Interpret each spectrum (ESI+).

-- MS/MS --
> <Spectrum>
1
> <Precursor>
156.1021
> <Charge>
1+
55.055 18% (C4H7+)
67.055 25% (C5H7+ (loss of C3H7NO2))
69.070 41% (C5H9+ (loss of C3H5NO2))
81.070 14% (C6H9+ (loss of C2H5NO2))
83.086 13% (C6H11+ (loss of C2H3NO2))
95.086 29% (C7H11+ (loss of CH3NO2))
97.065 25% (C6H9O+ (loss of C2H5NO))
111.081 13% (C7H11O+ (loss of CH3NO))
138.091 16% (C8H12NO+ (loss of H2O))
156.102 100% (precursor)
Interpretation: Composition C8H14NO2+; not identified further. Confidence 0.99. RT 4 s.

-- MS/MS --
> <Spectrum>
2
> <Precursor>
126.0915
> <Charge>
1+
55.055 100% (C4H7+ (loss of C3H5NO))
67.055 17% (C5H7+ (loss of C2H5NO))
69.070 34% (C5H9+ (loss of C2H3NO))
69.993 79%
79.055 21% (C6H7+ (loss of CH5NO))
81.070 46% (C6H9+ (loss of CH3NO))
83.086 54% (C6H11+ (loss of HNCO))
109.065 22% (C7H9O+ (loss of NH3))
109.101 16%
126.091 96% (precursor)
Interpretation: Composition C7H12NO+; not identified further. Confidence 1.00. RT 5 s.

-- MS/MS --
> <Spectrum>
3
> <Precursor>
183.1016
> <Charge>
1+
81.070 40% (C6H9+)
93.070 28% (C7H9+ (loss of C3H6O3))
95.049 78% (C6H7O+ (loss of C4H8O2))
95.086 57% (C7H11+ (loss of C3H4O3))
123.044 100% (C7H7O2+ (loss of C3H8O))
123.081 35% (C8H11O+ (loss of C2H4O2))
125.060 45% (C7H9O2+ (loss of C3H6O))
137.096 45% (C9H13O+ (loss of CH2O2))
155.070 33% (C8H11O3+ (loss of C2H4))
165.091 60% (C10H13O2+ (loss of H2O))
Interpretation: Composition C10H15O3+; not identified further. Confidence 1.00. RT 5 s.

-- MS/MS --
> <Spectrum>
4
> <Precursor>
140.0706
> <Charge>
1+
67.055 25% (C5H7+ (loss of C2H3NO2))
81.021 46% (C4H3NO+•)
94.065 32% (C6H8N+ (loss of CH2O2))
95.049 36% (C6H7O+ (loss of CH3NO))
95.086 28%
99.032 16%
111.044 22% (C6H7O2+ (loss of CH3N))
112.076 27% (C6H10NO+ (loss of CO))
122.060 97% (C7H8NO+ (loss of H2O))
140.071 100% (precursor)
Interpretation: Composition C7H10NO2+; not identified further. Confidence 0.98. RT 6 s.

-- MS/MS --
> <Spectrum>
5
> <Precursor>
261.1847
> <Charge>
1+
57.070 23% (C4H9+)
81.070 3% (C6H9+)
93.070 3% (C7H9+)
95.086 9% (C7H11+)
109.101 4% (C8H13+)
149.023 3%
159.117 3% (C12H15+)
205.122 11% (C13H17O2+ (loss of C4H8))
219.174 3% (C15H23O+ (loss of C2H2O))
261.185 100% (precursor)
Interpretation: Composition C17H25O2+; not identified further. Confidence 0.99. RT 6 s.
Candidates for C17H24O2 [M+H]+, with the chance of each: 1-(3,5-ditert-butyl-4-hydroxyphenyl)prop-2-en-1-one, C=CC(=O)c1cc(C(C)(C)C)c(O)c(C(C)(C)C)c1 8%; 6,8-ditert-butyl-3,4-dihydrochromen-2-one, CC(C)(C)c1cc2c(c(C(C)(C)C)c1)OC(=O)CC2 3%; CC(=O)c1cc(C(C)(C)C)c(C=O)c(C(C)(C)C)c1 (in silico) 3%; none of these 86%

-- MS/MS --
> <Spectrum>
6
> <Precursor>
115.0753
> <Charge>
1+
55.055 28% (C4H7+ (loss of C2H4O2))
57.034 5% (C3H5O+ (loss of C3H6O))
69.034 11% (C4H5O+ (loss of C2H6O))
69.070 100% (C5H9+ (loss of CH2O2))
73.029 5% (C3H5O2+ (loss of C3H6))
73.065 18% (C4H9O+ (loss of C2H2O))
74.097 6%
87.044 6% (C4H7O2+ (loss of C2H4))
97.065 22% (C6H9O+ (loss of H2O))
115.076 13% (precursor)
Interpretation: Likely formula C6H10O2 ([M+H]+, ion C6H11O2+). Likely class: Lactones. Confidence 0.99. RT 6 s.

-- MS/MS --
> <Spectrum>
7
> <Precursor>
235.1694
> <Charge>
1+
57.070 17% (C4H9+)
67.055 4% (C5H7+)
81.070 5% (C6H9+)
93.070 4% (C7H9+)
95.085 8% (C7H11+)
109.101 5% (C8H13+)
133.102 4% (C10H13+)
179.107 25% (C11H15O2+ (loss of C4H8))
217.123 4%
235.169 100% (precursor)
Interpretation: Composition C15H23O2+; not identified further. Confidence 1.00. RT 8 s.

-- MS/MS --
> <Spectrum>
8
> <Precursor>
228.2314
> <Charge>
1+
57.070 14% (C4H9+)
69.070 18% (C5H9+)
71.086 13% (C5H11+)
81.070 5% (C6H9+)
83.086 15% (C6H11+)
95.086 4% (C7H11+)
97.101 15% (C7H13+)
107.086 5% (C8H11+)
109.102 12% (C8H13+)
228.232 100% (precursor)
Interpretation: Composition C14H30NO+; not identified further. Confidence 0.95. RT 9 s.

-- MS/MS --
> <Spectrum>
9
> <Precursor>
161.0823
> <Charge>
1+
68.050 36% (C4H6N+ (loss of C4H3N3))
79.029 13% (C4H3N2+ (loss of C4H6N2))
93.045 64% (C5H5N2+ (loss of C3H4N2))
95.060 19% (C5H7N2+ (loss of C3H2N2))
96.044 25%
119.060 20% (C7H7N2+ (loss of CH2N2))
120.056 91% (C6H6N3+ (loss of C2H3N))
121.064 28% (C6H7N3+•)
134.071 19% (C7H8N3+ (loss of HCN))
161.082 100% (precursor)
Interpretation: Composition C8H9N4+; not identified further. Confidence 1.00. RT 13 s.

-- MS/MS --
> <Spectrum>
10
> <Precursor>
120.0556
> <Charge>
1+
52.019 5% (C3H2N+ (loss of C3H4N2))
66.034 3% (C4H4N+ (loss of C2H2N2))
68.050 10%
79.029 48% (C4H3N2+ (loss of C2H3N))
91.054 3%
93.045 28% (C5H5N2+ (loss of HCN))
120.056 100% (precursor)
Interpretation: Composition C6H6N3+; not identified further. Confidence 1.00. RT 13 s.

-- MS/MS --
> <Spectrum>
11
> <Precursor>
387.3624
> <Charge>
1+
81.070 54% (C6H9+)
95.086 58% (C7H11+)
109.101 53% (C8H13+)
121.101 35% (C9H13+)
133.101 35% (C10H13+)
135.117 70% (C10H15+)
147.117 47% (C11H15+)
161.132 51% (C12H17+)
175.148 32% (C13H19+)
369.352 100% (C27H45+ (loss of H2O))
Interpretation: Likely formula C27H46O ([M+H]+, ion C27H47O+). Likely class: Steroids and steroid derivatives. Confidence 0.96. RT 14 s.
Candidates for C27H46O [M+H]+, with the chance of each: Cholestan-3-One, CC(C)CCCC(C)C1CCC2C3CCC4CC(=O)CCC4(C)C3CCC12C 17%; CC(C)CCCC(C)C1CCC2C3CCC4CC(O)CCC45CC35CCC12C 5%; none of these 78%

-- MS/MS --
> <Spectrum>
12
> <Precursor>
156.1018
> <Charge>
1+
55.055 17% (C4H7+)
67.055 22% (C5H7+ (loss of C3H7NO2))
69.070 40% (C5H9+ (loss of C3H5NO2))
81.070 14% (C6H9+ (loss of C2H5NO2))
83.086 16% (C6H11+ (loss of C2H3NO2))
93.070 13% (C7H9+ (loss of CH5NO2))
95.086 31% (C7H11+ (loss of CH3NO2))
97.065 26% (C6H9O+ (loss of C2H5NO))
139.075 17% (C8H11O2+ (loss of NH3))
156.102 100% (precursor)
Interpretation: Composition C8H14NO2+; not identified further. Confidence 0.99. RT 15 s.

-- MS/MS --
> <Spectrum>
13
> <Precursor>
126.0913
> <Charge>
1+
55.055 96% (C4H7+ (loss of C3H5NO))
69.070 30% (C5H9+ (loss of C2H3NO))
69.993 38%
79.054 18% (C6H7+ (loss of CH5NO))
81.070 42% (C6H9+ (loss of CH3NO))
83.086 50% (C6H11+ (loss of HNCO))
84.056 20%
97.076 18%
109.065 26% (C7H9O+ (loss of NH3))
126.092 100% (precursor)
Interpretation: Composition C7H12NO+; not identified further. Confidence 1.00. RT 15 s.
Candidates for C7H11NO [M+H]+, with the chance of each: cyclohexyl isocyanate, O=C=NC1CCCCC1 28%; 5-ethenyl-5-methylpyrrolidin-2-one, C=CC1(C)CCC(=O)N1 5%; none of these 67%

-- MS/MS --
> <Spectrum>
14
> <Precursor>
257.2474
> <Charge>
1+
57.070 100% (C4H9+)
69.070 30% (C5H9+)
71.086 45% (C5H11+)
81.070 28% (C6H9+)
95.086 36% (C7H11+)
119.086 32%
133.101 42%
173.133 42%
187.148 32%
257.248 37% (precursor)
Interpretation: Composition C16H33O2+; not identified further. Confidence 1.00. RT 16 s.
Candidates for C16H32O2 [M+H]+, with the chance of each: Palmitic acid, CCCCCCCCCCCCCCCC(=O)O 4%; CC(C)CCCC(C)CCCC(C)CCC(=O)O 4%; none of these 92%

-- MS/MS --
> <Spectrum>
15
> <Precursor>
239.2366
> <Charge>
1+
57.070 100% (C4H9+)
67.055 45% (C5H7+)
69.070 34% (C5H9+)
71.086 78% (C5H11+)
81.070 71% (C6H9+)
83.086 47% (C6H11+)
85.101 31% (C6H13+)
95.086 100% (C7H11+)
109.101 41% (C8H13+)
123.117 16% (C9H15+)
Interpretation: Composition C16H31O+; not identified further. Likely class: Fatty Acyls. Confidence 1.00. RT 16 s.

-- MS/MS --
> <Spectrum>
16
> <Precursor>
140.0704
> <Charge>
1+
67.055 30% (C5H7+ (loss of C2H3NO2))
81.021 49% (C4H3NO+•)
81.070 21% (C6H9+ (loss of CHNO2))
94.065 32% (C6H8N+ (loss of CH2O2))
95.049 37% (C6H7O+ (loss of CH3NO))
95.086 30%
111.044 21% (C6H7O2+ (loss of CH3N))
112.076 28% (C6H10NO+ (loss of CO))
122.060 100% (C7H8NO+ (loss of H2O))
140.071 94% (precursor)
Interpretation: Composition C7H10NO2+; not identified further. Confidence 0.98. RT 17 s.

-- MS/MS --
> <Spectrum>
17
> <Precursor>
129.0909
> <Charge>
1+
55.055 43% (C4H7+ (loss of C3H6O2))
67.055 8% (C5H7+ (loss of C2H6O2))
69.070 100% (C5H9+ (loss of C2H4O2))
71.050 8% (C4H7O+ (loss of C3H6O))
83.049 28% (C5H7O+ (loss of C2H6O))
83.086 43% (C6H11+ (loss of CH2O2))
84.044 5%
111.044 8%
111.080 17% (C7H11O+ (loss of H2O))
129.091 10% (precursor)
Interpretation: Likely formula C7H12O2 ([M+H]+, ion C7H13O2+). Confidence 0.89. RT 18 s.

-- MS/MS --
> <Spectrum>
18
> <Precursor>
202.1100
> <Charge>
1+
77.927 5%
79.874 5%
84.988 5%
114.055 12%
118.129 5%
141.055 6%
161.083 100% (C8H9N4+ (loss of C2H3N))
169.050 8%
179.093 71%
202.108 24% (precursor)
Interpretation: Composition C10H12N5+; not identified further. Confidence 0.99. RT 18 s.

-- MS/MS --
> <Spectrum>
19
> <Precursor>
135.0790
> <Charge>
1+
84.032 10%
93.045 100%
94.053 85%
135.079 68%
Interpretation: No confident match or formula. RT 23 s.

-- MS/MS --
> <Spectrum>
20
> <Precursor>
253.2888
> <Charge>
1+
57.070 100% (C4H9+)
69.070 7% (C5H9+)
71.086 83% (C5H11+)
81.070 28%
83.086 9% (C6H11+)
85.101 45% (C6H13+)
95.086 33%
97.101 8% (C7H13+)
105.070 9%
109.101 18%
Interpretation: Composition C18H37+; not identified further. Confidence 1.00. RT 26 s.

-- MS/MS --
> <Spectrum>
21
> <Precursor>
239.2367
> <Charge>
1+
55.055 22% (C4H7+)
57.070 85% (C4H9+)
67.055 40% (C5H7+)
69.070 15% (C5H9+)
71.086 51% (C5H11+)
81.070 63% (C6H9+)
83.086 32% (C6H11+)
85.101 35% (C6H13+)
95.086 100% (C7H11+)
109.101 38% (C8H13+)
Interpretation: Composition C16H31O+; not identified further. Likely class: Fatty Acyls. Confidence 1.00. RT 27 s.

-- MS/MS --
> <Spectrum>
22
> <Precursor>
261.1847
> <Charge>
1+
56.985 2%
57.071 27% (C4H9+)
81.070 4% (C6H9+)
105.070 2% (C8H9+)
121.102 3% (C9H13+)
149.023 4%
163.111 9% (C11H15O+ (loss of C6H10O))
205.123 11% (C13H17O2+ (loss of C4H8))
261.185 100% (precursor)
Interpretation: Composition C17H25O2+; not identified further. Confidence 0.99. RT 27 s.
Candidates for C17H24O2 [M+H]+, with the chance of each: 1-(3,5-ditert-butyl-4-hydroxyphenyl)prop-2-en-1-one, C=CC(=O)c1cc(C(C)(C)C)c(O)c(C(C)(C)C)c1 8%; 6,8-ditert-butyl-3,4-dihydrochromen-2-one, CC(C)(C)c1cc2c(c(C(C)(C)C)c1)OC(=O)CC2 3%; CC(=O)c1cc(C(C)(C)C)c(C=O)c(C(C)(C)C)c1 (in silico) 3%; none of these 86%

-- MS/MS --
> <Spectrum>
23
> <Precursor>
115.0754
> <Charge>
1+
55.018 7%
55.055 38% (C4H7+ (loss of C2H4O2))
57.034 6%
69.034 12% (C4H5O+ (loss of C2H6O))
69.070 100% (C5H9+ (loss of CH2O2))
73.065 19% (C4H9O+ (loss of C2H2O))
74.097 6%
87.044 12% (C4H7O2+ (loss of C2H4))
97.065 30% (C6H9O+ (loss of H2O))
115.075 12% (precursor)
Interpretation: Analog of Mevalolactone (CC1(O)CCOC(=O)C1); mass difference -15.9949, -O. Likely C6H10O2, observed as [M+H]+. Likely change: one oxygen fewer (a deoxy form). The link is tentative. RT 27 s.

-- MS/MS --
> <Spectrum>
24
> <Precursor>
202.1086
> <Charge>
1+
57.034 5%
57.070 7% (C4H9+)
81.070 5% (C6H9+)
85.065 5%
107.882 5%
114.055 7%
161.082 100% (C8H9N4+ (loss of C2H3N))
169.049 9%
179.093 89%
202.109 10% (precursor)
Interpretation: Composition C10H12N5+; not identified further. Confidence 0.99. RT 29 s.

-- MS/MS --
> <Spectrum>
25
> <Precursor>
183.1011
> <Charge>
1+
81.070 42% (C6H9+)
95.049 100% (C6H7O+ (loss of C4H8O2))
95.086 64% (C7H11+ (loss of C3H4O3))
99.044 38% (C5H7O2+ (loss of C5H8O))
123.044 95% (C7H7O2+ (loss of C3H8O))
123.081 49% (C8H11O+ (loss of C2H4O2))
125.060 43% (C7H9O2+ (loss of C3H6O))
137.096 53% (C9H13O+ (loss of CH2O2))
155.071 35% (C8H11O3+ (loss of C2H4))
165.091 49% (C10H13O2+ (loss of H2O))
Interpretation: Composition C10H15O3+; not identified further. Confidence 0.98. RT 29 s.

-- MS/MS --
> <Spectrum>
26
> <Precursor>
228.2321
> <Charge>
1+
55.055 5% (C4H7+)
57.070 12% (C4H9+)
69.070 14% (C5H9+)
83.086 7% (C6H11+)
97.101 11% (C7H13+)
109.066 4%
109.101 7% (C8H13+)
159.117 4%
173.133 7%
228.232 100% (precursor)
Interpretation: Composition C14H30NO+; not identified further. Confidence 0.95. RT 30 s.

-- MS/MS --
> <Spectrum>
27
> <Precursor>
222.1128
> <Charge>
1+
58.066 46% (C3H8N+)
59.074 3%
91.054 18% (C7H7+)
119.049 58% (C8H7O+)
135.044 14% (C8H7O2+ (loss of C4H9NO))
163.040 12% (C9H7O3+ (loss of C3H9N))
176.981 9%
178.123 48% (C11H16NO+ (loss of CO2))
199.996 12%
222.113 100% (precursor)
Interpretation: Composition C12H16NO3+; not identified further. Confidence 1.00. RT 36 s.
Candidates for C12H16NO3 [M]+, with the chance of each: C[N+](C)(C)CC(=O)c1ccc(C(=O)O)cc1 (in silico) 10%; C[N+](C)(C)C(C(=O)O)C(=O)c1ccccc1 (in silico) 10%; none of these 80%

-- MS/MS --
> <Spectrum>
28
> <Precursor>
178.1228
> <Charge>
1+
58.066 21% (C3H8N+)
91.054 11% (C7H7+ (loss of C4H9NO))
119.049 50% (C8H7O+ (loss of C3H9N))
131.974 3%
178.123 100% (precursor)
Interpretation: Composition C11H16NO+; not identified further. Likely class: Benzene and substituted derivatives. Confidence 1.00. RT 45 s.
Candidates for C11H16NO [M]+, with the chance of each: (3-formylphenyl)methyl-trimethylazanium, C[N+](C)(C)Cc1cccc(C=O)c1 15%; (2-formylphenyl)methyl-trimethylazanium, C[N+](C)(C)Cc1ccccc1C=O 15%; trimethyl(phenacyl)azanium, C[N+](C)(C)CC(=O)c1ccccc1 15%; (4-formylphenyl)methyl-trimethylazanium, C[N+](C)(C)Cc1ccc(C=O)cc1 4%; none of these 51%

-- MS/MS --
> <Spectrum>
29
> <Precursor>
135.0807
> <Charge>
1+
56.965 75%
73.065 75%
79.055 38% (C6H7+ (loss of C3H4O))
84.960 20%
91.054 54% (C7H7+ (loss of C2H4O))
93.070 23% (C7H9+ (loss of C2H2O))
105.070 10% (C8H9+ (loss of CH2O))
107.050 17% (C7H7O+ (loss of C2H4))
107.086 100% (C8H11+ (loss of CO))
135.080 41% (precursor)
Interpretation: Composition C9H11O+; not identified further. Confidence 1.00. RT 48 s.

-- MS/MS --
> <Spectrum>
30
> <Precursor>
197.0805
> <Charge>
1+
73.029 12% (C3H5O2+)
93.070 13% (C7H9+)
121.029 100% (C7H5O2+ (loss of C3H8O2))
122.032 17%
133.101 10%
137.060 12% (C8H9O2+ (loss of C2H4O2))
151.039 30% (C8H7O3+ (loss of C2H6O))
174.985 19%
179.070 15% (C10H11O3+ (loss of H2O))
179.106 13%
Interpretation: Likely formula C10H12O4 ([M+H]+, ion C10H13O4+). Confidence 0.79. RT 50 s.

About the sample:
Sample origin: Homo sapiens
Mass spectrometer: Q Exactive
Run details: method: C18 positive ESI, Q Exactive; run type: standard; material: standard mix of compounds
Project: Amerindians UrbanizationGradient
Tags: feces, urine, skin, urban
